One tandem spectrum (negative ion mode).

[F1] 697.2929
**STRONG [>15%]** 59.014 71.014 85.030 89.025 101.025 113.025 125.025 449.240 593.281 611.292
Tentative composition C30H49O18-. Energy setting: 27.5.
Peak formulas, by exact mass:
  59.014 C2H3O2-
  71.014 C3H3O2-
  85.030 C4H5O2-
  89.025 C3H5O3-
  101.025 C4H5O3-
  113.025 C5H5O3-
  125.025 C6H5O3-
  449.240 C21H37O10-
  593.281 C27H45O14- loss of C3H4O4
  611.292 C27H47O15- loss of C3H2O3

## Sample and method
Study organism: Scutellaria barbata
Instrument: Q Exactive
Dataset: Reference metabolome of Scutellaria barbata, several tissues, redundant spectra removed
